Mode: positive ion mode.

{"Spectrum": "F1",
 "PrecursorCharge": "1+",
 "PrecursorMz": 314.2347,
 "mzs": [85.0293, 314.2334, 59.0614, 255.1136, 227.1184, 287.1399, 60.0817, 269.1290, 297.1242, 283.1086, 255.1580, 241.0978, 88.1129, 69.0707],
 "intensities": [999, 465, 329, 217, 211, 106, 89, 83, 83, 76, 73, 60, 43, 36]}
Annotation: Lipid: CAR 10:1 (C17H31NO4, [M+H]+). Double-bond position and branching are not determined. Eluted at 1.8 min.
Fragment ions: m/z 60.0817 C3H10N+; m/z 85.0293 C4H5O2+; m/z 88.1129 C5H14N+; m/z 314.2334 precursor

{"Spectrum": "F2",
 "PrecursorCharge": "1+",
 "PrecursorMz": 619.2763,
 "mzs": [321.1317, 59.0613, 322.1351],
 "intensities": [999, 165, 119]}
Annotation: Unknown. Eluted at 1.9 min.

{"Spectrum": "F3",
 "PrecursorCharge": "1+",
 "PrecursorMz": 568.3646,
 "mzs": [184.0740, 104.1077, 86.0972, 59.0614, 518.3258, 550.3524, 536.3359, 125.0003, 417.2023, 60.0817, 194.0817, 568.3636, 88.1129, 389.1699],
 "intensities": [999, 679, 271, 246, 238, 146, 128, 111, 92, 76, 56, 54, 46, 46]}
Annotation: Likely formula C27H54NO9P ([M+H]+, ion C27H55NO9P+). Confidence 0.99. Eluted at 1.9 min.
Fragment ions: m/z 60.0817 C3H10N+; m/z 86.0972 C5H12N+; m/z 88.1129 C5H14N+; m/z 104.1077 C5H14NO+; m/z 125.0003 C2H6O4P+; m/z 184.0740 C5H15NO4P+; m/z 194.0817 C10H12NO3+; m/z 518.3258 C26H49NO7P+ (loss of CH6O2); m/z 536.3359 C26H51NO8P+ (loss of CH4O); m/z 550.3524 C27H53NO8P+ (loss of H2O); m/z 568.3636 precursor
Ranked candidates for C27H54NO9P [M+H]+: 14% COC(=O)CCCCCCCCCCCCCCCCC(=O)OCC(O)COP(=O)([O-])OCC[N+](C)(C)C (in silico); 86% none of these

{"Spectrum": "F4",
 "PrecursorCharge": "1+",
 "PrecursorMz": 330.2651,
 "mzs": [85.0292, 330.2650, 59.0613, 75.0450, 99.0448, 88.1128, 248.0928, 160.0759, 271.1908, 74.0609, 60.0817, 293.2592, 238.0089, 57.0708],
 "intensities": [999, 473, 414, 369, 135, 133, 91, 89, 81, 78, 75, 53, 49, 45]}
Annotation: Level 3: CAR 11:0 | C18H35NO4 | [M+H]+. Eluted at 2.0 min.
Fragment ions: m/z 57.0708 C4H9+; m/z 60.0817 C3H10N+; m/z 74.0609 C3H8NO+; m/z 75.0450 C3H7O2+; m/z 85.0292 C4H5O2+; m/z 88.1128 C5H14N+; m/z 99.0448 C5H7O2+; m/z 271.1908 C15H27O4+ (loss of C3H9N); m/z 330.2650 precursor

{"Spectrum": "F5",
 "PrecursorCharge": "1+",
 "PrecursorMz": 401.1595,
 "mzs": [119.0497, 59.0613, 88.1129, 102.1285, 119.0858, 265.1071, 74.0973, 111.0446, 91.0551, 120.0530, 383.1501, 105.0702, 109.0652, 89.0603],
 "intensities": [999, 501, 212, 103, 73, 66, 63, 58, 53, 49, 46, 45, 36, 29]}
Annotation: Likely formula C22H24O7 ([M+H]+, ion C22H25O7+). Likely class: Benzene and substituted derivatives. Confidence 0.93. Eluted at 2.0 min.
Fragment ions: m/z 91.0551 C7H7+; m/z 105.0702 C8H9+; m/z 111.0446 C6H7O2+; m/z 119.0497 C8H7O+; m/z 119.0858 C9H11+; m/z 265.1071 C14H17O5+; m/z 383.1501 C22H23O6+ (loss of H2O)
Ranked candidates for C22H24O7 [M+H]+: 28% Cc1ccc(C(=O)OCC2OC(O)C(C)(O)C2OC(=O)c2ccc(C)cc2)cc1; 72% none of these

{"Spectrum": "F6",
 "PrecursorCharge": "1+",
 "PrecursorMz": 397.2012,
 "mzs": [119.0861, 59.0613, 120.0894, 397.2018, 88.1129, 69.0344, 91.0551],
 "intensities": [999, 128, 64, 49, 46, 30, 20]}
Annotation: Ion formula C24H29O5+; adduct and structure open. Confidence 0.96. Eluted at 2.0 min.
Fragment ions: m/z 119.0861 C9H11+; m/z 397.2018 precursor
Ranked candidates for C24H30O6 [M+H-H2O]+: 21% Dimethyldibenzylidene sorbitol, Cc1ccc(C2OC3COC(c4ccc(C)c(C)c4)OC3C(C(O)CO)O2)cc1C; 7% Cc1ccc(C)c(C2OC3COC(c4cc(C)ccc4C)OC3C(C(O)CO)O2)c1; 72% none of these

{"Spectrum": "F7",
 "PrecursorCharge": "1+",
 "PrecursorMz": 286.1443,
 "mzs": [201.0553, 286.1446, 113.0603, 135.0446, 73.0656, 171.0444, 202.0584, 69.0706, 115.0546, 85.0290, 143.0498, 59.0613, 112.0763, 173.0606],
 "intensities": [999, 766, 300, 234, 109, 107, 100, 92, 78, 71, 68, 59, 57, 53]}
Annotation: Formula C17H19NO3, ion [M+H]+. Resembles Piperine (O=C(C=CC=Cc1ccc2c(c1)OCO2)N1CCCCC1) but not peak for peak; possibly an isomer. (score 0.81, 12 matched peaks). Eluted at 2.1 min.
Fragment ions: m/z 69.0706 C5H9+; m/z 112.0763 C6H10NO+; m/z 115.0546 C9H7+; m/z 135.0446 C8H7O2+; m/z 143.0498 C10H7O+; m/z 171.0444 C11H7O2+; m/z 173.0606 C11H9O2+; m/z 201.0553 C12H9O3+ (loss of C5H11N); m/z 286.1446 precursor

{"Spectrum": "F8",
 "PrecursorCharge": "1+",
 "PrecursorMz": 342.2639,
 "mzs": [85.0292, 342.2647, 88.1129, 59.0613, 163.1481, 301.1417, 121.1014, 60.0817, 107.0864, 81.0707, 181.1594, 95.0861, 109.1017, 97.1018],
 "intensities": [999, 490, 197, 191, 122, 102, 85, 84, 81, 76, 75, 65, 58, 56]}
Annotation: CAR 12:1, C19H35NO4, [M+H]+; acylcarnitine by its class-specific fragments. Eluted at 2.1 min.
Fragment ions: m/z 60.0817 C3H10N+; m/z 81.0707 C6H9+; m/z 85.0292 C4H5O2+; m/z 88.1129 C5H14N+; m/z 95.0861 C7H11+; m/z 97.1018 C7H13+; m/z 107.0864 C8H11+; m/z 109.1017 C8H13+; m/z 121.1014 C9H13+; m/z 163.1481 C12H19+; m/z 181.1594 C12H21O+; m/z 342.2647 precursor

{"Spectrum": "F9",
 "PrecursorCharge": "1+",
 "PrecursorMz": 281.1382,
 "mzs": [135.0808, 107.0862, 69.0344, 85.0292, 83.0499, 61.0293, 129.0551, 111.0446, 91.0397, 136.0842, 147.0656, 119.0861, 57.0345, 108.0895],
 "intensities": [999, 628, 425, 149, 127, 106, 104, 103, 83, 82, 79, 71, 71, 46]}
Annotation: Ion formula C15H21O5+; adduct and structure open. Confidence 1.00. Eluted at 2.1 min.
Fragment ions: m/z 57.0345 C3H5O+; m/z 61.0293 C2H5O2+; m/z 69.0344 C4H5O+; m/z 83.0499 C5H7O+; m/z 85.0292 C4H5O2+; m/z 91.0397 C3H7O3+; m/z 107.0862 C8H11+; m/z 111.0446 C6H7O2+; m/z 119.0861 C9H11+; m/z 129.0551 C6H9O3+; m/z 135.0808 C9H11O+; m/z 147.0656 C6H11O4+
Ranked candidates for C15H22O6 [M+H-H2O]+: 27% Cc1ccc(C2OC(CO)C(O)C(C(O)CO)O2)cc1C; 9% Cc1ccc(C2OCC(O)C(C(O)C(O)CO)O2)cc1C; 7% Cc1ccc(C2OCC(O)C(C(O)C(O)CO)O2)c(C)c1; 57% none of these

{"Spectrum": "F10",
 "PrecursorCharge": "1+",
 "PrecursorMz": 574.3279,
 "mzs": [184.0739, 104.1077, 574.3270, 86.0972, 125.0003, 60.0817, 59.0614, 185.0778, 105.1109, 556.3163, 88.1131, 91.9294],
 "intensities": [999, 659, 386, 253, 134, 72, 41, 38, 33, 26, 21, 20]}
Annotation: Ion formula C26H54ClNO8P+; adduct and structure open. Confidence 0.90. Eluted at 2.2 min.
Fragment ions: m/z 60.0817 C3H10N+; m/z 86.0972 C5H12N+; m/z 104.1077 C5H14NO+; m/z 574.3270 precursor
Ranked candidates for C26H54ClNO8P [M]+: 14% CCCCCCCCC(O)C(Cl)CCCCCCCC(=O)OC(CO)CO[P+]([O-])(O)OCC[N+](C)(C)C; 86% none of these

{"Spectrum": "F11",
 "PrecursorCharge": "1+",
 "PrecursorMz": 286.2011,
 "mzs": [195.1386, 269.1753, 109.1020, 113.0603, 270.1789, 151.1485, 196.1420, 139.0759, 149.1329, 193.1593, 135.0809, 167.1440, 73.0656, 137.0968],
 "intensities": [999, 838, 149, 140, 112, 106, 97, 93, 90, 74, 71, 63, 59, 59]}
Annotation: Likely formula C15H24O4 ([M+NH4]+, ion C15H28NO4+). Confidence 0.98. Eluted at 2.3 min.
Fragment ions: m/z 73.0656 C4H9O+; m/z 109.1020 C8H13+; m/z 113.0603 C6H9O2+; m/z 135.0809 C9H11O+; m/z 137.0968 C9H13O+; m/z 139.0759 C8H11O2+; m/z 149.1329 C11H17+; m/z 151.1485 C11H19+; m/z 167.1440 C11H19O+; m/z 193.1593 C13H21O+ (loss of C2H7NO3); m/z 195.1386 C12H19O2+ (loss of C3H9NO2); m/z 269.1753 C15H25O4+ (loss of NH3)

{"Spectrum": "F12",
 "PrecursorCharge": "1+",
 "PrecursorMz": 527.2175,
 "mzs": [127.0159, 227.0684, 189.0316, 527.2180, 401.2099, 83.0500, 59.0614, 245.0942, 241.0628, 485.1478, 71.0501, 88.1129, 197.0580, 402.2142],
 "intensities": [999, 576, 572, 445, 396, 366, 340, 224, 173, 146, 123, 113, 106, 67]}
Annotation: Likely formula C22H40O10P2 ([M+H]+, ion C22H41O10P2+). Confidence 0.91. Eluted at 2.3 min.
Fragment ions: m/z 71.0501 C4H7O+; m/z 83.0500 C5H7O+; m/z 127.0159 C2H8O4P+; m/z 189.0316 C7H10O4P+; m/z 197.0580 C6H14O5P+; m/z 227.0684 C7H16O6P+; m/z 241.0628 C11H14O4P+; m/z 245.0942 C11H18O4P+; m/z 401.2099 C20H34O6P+; m/z 527.2180 precursor
Ranked candidates for C22H40O10P2 [M+H]+: 13% COP(=O)(OC)OCC(CO)(CO)COP(=O)(OC)Oc1ccc(C(C)(C)C)cc1C(C)(C)C (in silico); 4% COP(=O)(OC)OCC(CO)(CO)COP(=O)(OC)Oc1c(C(C)(C)C)cccc1C(C)(C)C (in silico); 83% none of these

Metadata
Sample origin: Homo sapiens
MS platform: Q-Exactive
Preparation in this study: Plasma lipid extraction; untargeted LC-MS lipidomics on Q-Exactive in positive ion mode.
Method: positive mode LC-MS, Q-Exactive
Clinical group: normal control
Material: plasma
Dataset: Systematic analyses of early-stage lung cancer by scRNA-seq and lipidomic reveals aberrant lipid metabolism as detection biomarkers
